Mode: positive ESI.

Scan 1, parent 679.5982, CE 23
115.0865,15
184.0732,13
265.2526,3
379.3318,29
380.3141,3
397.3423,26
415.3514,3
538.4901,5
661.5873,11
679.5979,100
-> Fragments: 661.5873 C41H77N2O4+, 397.3423 C23H45N2O3+, 379.3318 C23H43N2O2+, 265.2526 C18H33O+, 115.0865 C5H11N2O+. Best formula C41H78N2O5 as [M+H]+; not identified further. RT 7.1 min.

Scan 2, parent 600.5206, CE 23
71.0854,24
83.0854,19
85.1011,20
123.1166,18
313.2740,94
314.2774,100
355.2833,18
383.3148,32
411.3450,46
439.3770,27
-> Fragment formulas: 439.3770 C27H51O4+, 383.3148 C23H43O4+, 313.2740 C19H37O3+, 85.1011 C6H13+, 83.0854 C6H11+, 71.0854 C5H11+. [M+NH4]+ of TG 32:0, C35H66O6 (rule-based lipid annotation). RT 7.2 min.

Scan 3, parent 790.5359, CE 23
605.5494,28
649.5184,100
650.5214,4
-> Assigned ions: 649.5184 C43H69O4+, 605.5494 C39H73O4+. Lipid: PE 40:7 (C45H76NO8P, [M+H]+). RT 7.2 min.

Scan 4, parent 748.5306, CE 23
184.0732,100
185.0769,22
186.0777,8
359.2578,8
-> Assigned ions: 359.2578 C23H35O3+, 184.0732 C5H15NO4P+. The ion is C43H75NO7P+. Likely class: Glycerophospholipids. RT 7.3 min.

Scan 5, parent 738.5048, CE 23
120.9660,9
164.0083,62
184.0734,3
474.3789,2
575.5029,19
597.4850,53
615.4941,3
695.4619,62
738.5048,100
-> Fragment formulas: 695.4619 C37H69NaO8P+, 615.4941 C37H68NaO5+, 575.5029 C37H67O4+, 164.0083 C2H8NNaO4P+. Likely formula C39H74NO8P ([M+Na]+, ion C39H74NNaO8P+). RT 7.1 min.

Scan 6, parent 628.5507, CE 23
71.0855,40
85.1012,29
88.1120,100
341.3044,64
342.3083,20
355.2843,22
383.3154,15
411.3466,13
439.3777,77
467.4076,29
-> Assigned ions: 439.3777 C27H51O4+, 341.3044 C21H41O3+, 71.0855 C5H11+. The ion is C37H74NO6+. RT 7.1 min.

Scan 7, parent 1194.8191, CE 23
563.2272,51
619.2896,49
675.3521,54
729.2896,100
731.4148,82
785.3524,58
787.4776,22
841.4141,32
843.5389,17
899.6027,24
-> Fragments: 785.3524 C45H53O12+, 731.4148 C44H59O9+, 729.2896 C41H45O12+, 675.3521 C40H51O9+. Antioxidant 1010, CC(C)(C)c1cc(CCC(=O)OCC(COC(=O)CCc2cc(C(C)(C)C)c(O)c(C(C)(C)C)c2)(COC(=O)CCc2cc(C(C)(C)C)c(O)c(C(C)(C)C)c2)COC(=O)CCc2cc(C(C)(C)C)c(O)c(C(C)(C)C)c2)cc(C(C)(C)C)c1O; C73H108O12, [M+NH4]+. No standard was run. RT 7.2 min.

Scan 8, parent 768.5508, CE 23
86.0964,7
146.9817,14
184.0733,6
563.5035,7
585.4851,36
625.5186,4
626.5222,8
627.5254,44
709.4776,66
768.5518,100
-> Fragment formulas: 709.4776 C38H71NaO8P+, 585.4851 C36H66NaO4+. The ion is C41H80NNaO8P+. RT 7.2 min.

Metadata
Organism or sample type: Homo sapiens
MS platform: Thermo Orbitrap Exploris 240
Treatment: HCMV infection (TB40/E-GFP)
Strain: HFF-hTERT fibroblasts
Material: cultured fibroblast cells
Time: 72 hours post infection
Sample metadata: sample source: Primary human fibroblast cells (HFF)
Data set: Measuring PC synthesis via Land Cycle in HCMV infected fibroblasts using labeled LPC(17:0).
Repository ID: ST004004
